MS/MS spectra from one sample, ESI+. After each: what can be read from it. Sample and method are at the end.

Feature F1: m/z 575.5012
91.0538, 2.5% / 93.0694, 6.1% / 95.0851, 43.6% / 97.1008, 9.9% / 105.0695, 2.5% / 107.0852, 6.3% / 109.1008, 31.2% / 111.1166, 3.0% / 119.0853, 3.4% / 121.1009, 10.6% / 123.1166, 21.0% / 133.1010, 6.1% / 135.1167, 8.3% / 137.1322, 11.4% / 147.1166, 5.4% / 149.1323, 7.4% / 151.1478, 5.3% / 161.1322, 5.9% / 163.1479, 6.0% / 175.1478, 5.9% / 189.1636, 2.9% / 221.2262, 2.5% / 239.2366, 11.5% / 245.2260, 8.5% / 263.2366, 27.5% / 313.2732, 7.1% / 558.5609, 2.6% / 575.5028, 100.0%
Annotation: Ion formula C37H67O4+; adduct and structure open. Class: Glycerolipids. Retention 22.3 min.
Peaks: 575.5028 = C37H67O4+ precursor | 313.2732 = C19H37O3+ | 263.2366 = C18H31O+ | 245.2260 = C18H29+ | 239.2366 = C16H31O+ | 221.2262 = C16H29+ | 189.1636 = C14H21+ | 175.1478 = C13H19+ | 163.1479 = C12H19+ | 161.1322 = C12H17+ | 151.1478 = C11H19+ | 149.1323 = C11H17+ | 147.1166 = C11H15+ | 137.1322 = C10H17+ | 135.1167 = C10H15+ | 133.1010 = C10H13+ | 123.1166 = C9H15+ | 121.1009 = C9H13+ | 119.0853 = C9H11+ | 111.1166 = C8H15+ | 109.1008 = C8H13+ | 107.0852 = C8H11+ | 105.0695 = C8H9+ | 97.1008 = C7H13+ | 95.0851 = C7H11+ | 93.0694 = C7H9+ | 91.0538 = C7H7+

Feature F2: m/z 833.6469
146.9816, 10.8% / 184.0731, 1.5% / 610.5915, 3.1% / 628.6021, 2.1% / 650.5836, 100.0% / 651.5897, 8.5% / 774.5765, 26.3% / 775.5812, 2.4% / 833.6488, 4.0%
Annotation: Ion C47H91N2NaO6P+, likely [M+Na]+ of C47H91N2O6P; structure open. Retention 22.3 min.
Peaks: 833.6488 = C47H91N2NaO6P+ precursor | 774.5765 = C44H82NNaO6P+ | 146.9816 = C2H5NaO4P+

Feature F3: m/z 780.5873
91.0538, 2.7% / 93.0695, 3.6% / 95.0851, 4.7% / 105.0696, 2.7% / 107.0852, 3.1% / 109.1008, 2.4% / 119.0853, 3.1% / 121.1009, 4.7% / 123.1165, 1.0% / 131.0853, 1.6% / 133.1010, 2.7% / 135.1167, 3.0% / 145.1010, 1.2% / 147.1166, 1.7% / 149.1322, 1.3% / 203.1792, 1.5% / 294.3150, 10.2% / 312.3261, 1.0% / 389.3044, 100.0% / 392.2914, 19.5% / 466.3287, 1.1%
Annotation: Ion formula C45H83NO7P+; adduct and structure open. Class: Glycerophospholipids. Retention 22.7 min.
Peaks: 392.2914 = C20H43NO4P+ | 389.3044 = C25H41O3+ | 294.3150 = C20H40N+ | 121.1009 = C9H13+ | 95.0851 = C7H11+

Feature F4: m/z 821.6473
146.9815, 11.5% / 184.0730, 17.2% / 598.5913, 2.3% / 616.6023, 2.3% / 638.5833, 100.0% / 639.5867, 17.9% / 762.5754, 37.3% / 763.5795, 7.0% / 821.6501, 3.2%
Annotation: Ion C46H91N2NaO6P+, likely [M+Na]+ of C46H91N2O6P; structure open. Class: Sphingolipids. Retention 22.7 min.
Peaks: 821.6501 = C46H91N2NaO6P+ precursor | 762.5754 = C43H82NNaO6P+ | 146.9815 = C2H5NaO4P+

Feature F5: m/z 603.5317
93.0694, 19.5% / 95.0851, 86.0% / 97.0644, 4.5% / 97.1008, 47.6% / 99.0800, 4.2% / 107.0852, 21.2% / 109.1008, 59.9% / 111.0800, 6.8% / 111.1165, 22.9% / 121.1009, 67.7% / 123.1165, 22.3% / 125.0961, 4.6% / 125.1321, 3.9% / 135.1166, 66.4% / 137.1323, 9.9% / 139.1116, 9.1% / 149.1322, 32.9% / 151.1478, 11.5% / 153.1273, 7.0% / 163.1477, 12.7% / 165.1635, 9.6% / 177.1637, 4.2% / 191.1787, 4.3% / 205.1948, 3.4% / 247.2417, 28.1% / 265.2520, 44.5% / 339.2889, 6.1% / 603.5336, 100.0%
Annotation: Ion formula C39H71O4+; adduct and structure open. Class: Glycerolipids. Retention 23.3 min.
Peaks: 603.5336 = C39H71O4+ precursor | 339.2889 = C21H39O3+ | 265.2520 = C18H33O+ | 247.2417 = C18H31+ | 191.1787 = C14H23+ | 177.1637 = C13H21+ | 165.1635 = C12H21+ | 163.1477 = C12H19+ | 153.1273 = C10H17O+ | 151.1478 = C11H19+ | 149.1322 = C11H17+ | 139.1116 = C9H15O+ | 137.1323 = C10H17+ | 135.1166 = C10H15+ | 125.1321 = C9H17+ | 125.0961 = C8H13O+ | 123.1165 = C9H15+ | 121.1009 = C9H13+ | 111.1165 = C8H15+ | 111.0800 = C7H11O+ | 109.1008 = C8H13+ | 107.0852 = C8H11+ | 99.0800 = C6H11O+ | 97.1008 = C7H13+ | 97.0644 = C6H9O+ | 95.0851 = C7H11+ | 93.0694 = C7H9+

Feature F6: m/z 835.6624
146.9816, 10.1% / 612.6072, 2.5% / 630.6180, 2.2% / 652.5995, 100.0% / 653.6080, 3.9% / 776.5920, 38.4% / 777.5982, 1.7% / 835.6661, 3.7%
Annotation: Lipid SM 42:2;O2 (C47H93N2O6P, [M+Na]+); chains and positions are not fixed. Retention 23.3 min.
Peaks: 835.6661 = C47H93N2NaO6P+ precursor | 776.5920 = C44H84NNaO6P+ | 146.9816 = C2H5NaO4P+

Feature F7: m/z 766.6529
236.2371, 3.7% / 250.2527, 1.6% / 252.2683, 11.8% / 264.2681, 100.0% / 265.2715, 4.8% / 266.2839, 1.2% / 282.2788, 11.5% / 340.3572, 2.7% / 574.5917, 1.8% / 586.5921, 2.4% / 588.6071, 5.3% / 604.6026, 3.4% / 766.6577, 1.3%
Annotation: Ion C46H88NO7+, likely [M+H-H2O]+ of C46H89NO8; structure open. Retention 23.5 min.
Peaks: 766.6577 = C46H88NO7+ precursor | 588.6071 = C40H78NO+ | 282.2788 = C18H36NO+ | 264.2681 = C18H34N+ | 252.2683 = C17H34N+

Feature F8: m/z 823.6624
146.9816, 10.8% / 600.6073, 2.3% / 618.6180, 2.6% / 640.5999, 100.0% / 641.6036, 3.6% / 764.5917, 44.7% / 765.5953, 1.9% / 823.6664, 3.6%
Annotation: Ion C46H93N2NaO6P+, likely [M+Na]+ of C46H93N2O6P; structure open. Class: Sphingolipids. Retention 23.7 min.
Peaks: 823.6664 = C46H93N2NaO6P+ precursor | 764.5917 = C43H84NNaO6P+ | 146.9816 = C2H5NaO4P+

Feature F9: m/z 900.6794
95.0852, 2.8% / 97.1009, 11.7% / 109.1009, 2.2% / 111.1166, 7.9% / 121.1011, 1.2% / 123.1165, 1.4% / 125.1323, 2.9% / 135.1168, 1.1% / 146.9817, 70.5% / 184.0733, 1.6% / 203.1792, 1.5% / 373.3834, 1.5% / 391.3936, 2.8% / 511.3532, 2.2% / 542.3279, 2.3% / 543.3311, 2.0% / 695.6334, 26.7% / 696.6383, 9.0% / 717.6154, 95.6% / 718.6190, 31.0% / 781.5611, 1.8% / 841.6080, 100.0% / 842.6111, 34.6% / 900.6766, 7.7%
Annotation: Ion C52H96NNaO7P+, likely [M+Na]+ of C52H96NO7P; structure open. Retention 23.8 min.
Peaks: 900.6766 = C52H96NNaO7P+ precursor | 841.6080 = C49H87NaO7P+ | 695.6334 = C47H83O3+ | 146.9817 = C2H5NaO4P+ | 111.1166 = C8H15+ | 97.1009 = C7H13+

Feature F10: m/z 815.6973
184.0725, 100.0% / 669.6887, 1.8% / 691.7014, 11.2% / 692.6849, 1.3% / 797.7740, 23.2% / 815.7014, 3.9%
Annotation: [M+H]+ of SM 42:1;O2, C47H95N2O6P (rule-based lipid annotation). Retention 23.9 min.
Peaks: 815.7014 = C47H96N2O6P+ precursor | 184.0725 = C5H15NO4P+

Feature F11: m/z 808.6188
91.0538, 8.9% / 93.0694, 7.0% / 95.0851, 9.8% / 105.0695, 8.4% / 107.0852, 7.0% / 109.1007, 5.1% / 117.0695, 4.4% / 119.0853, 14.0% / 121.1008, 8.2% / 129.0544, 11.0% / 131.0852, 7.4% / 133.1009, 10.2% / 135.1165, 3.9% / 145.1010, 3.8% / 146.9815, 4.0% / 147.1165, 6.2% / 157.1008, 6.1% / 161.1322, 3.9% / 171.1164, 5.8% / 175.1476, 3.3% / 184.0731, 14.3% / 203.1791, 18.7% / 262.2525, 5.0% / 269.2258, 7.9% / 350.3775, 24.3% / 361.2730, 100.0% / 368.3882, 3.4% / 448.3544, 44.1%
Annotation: Ion formula C47H87NO7P+; adduct and structure open. Retention 24.0 min.
Peaks: 448.3544 = C24H51NO4P+ | 361.2730 = C23H37O3+ | 350.3775 = C24H48N+ | 269.2258 = C20H29+ | 262.2525 = C18H32N+ | 203.1791 = C15H23+ | 184.0731 = C5H15NO4P+ | 171.1164 = C13H15+ | 157.1008 = C12H13+ | 147.1165 = C11H15+ | 133.1009 = C10H13+ | 131.0852 = C10H11+ | 129.0544 = C6H9O3+ | 121.1008 = C9H13+ | 119.0853 = C9H11+ | 117.0695 = C9H9+ | 109.1007 = C8H13+ | 107.0852 = C8H11+ | 105.0695 = C8H9+ | 95.0851 = C7H11+ | 93.0694 = C7H9+ | 91.0538 = C7H7+

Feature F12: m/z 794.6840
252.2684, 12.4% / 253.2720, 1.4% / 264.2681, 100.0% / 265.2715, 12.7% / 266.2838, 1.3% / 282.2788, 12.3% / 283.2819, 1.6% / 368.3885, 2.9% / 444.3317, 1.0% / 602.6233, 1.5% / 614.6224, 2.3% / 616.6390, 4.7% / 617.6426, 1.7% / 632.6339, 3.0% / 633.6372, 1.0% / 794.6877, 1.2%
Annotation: Ion C48H92NO7+, likely [M+H-H2O]+ of C48H93NO8; structure open. Class: Sphingolipids. Retention 24.3 min.
Peaks: 794.6877 = C48H92NO7+ precursor | 616.6390 = C42H82NO+ | 282.2788 = C18H36NO+ | 264.2681 = C18H34N+ | 252.2684 = C17H34N+

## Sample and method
Source: Homo sapiens
MS platform: LTQ Velos ETD
Study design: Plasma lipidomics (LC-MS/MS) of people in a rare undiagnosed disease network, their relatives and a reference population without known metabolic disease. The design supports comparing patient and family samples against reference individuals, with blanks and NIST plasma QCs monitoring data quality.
Sample metadata: material: blood plasma; clinical group: undiagnosed disease network participant (proband or relative); method: LC-MS/MS lipidomics positive mode
Dataset: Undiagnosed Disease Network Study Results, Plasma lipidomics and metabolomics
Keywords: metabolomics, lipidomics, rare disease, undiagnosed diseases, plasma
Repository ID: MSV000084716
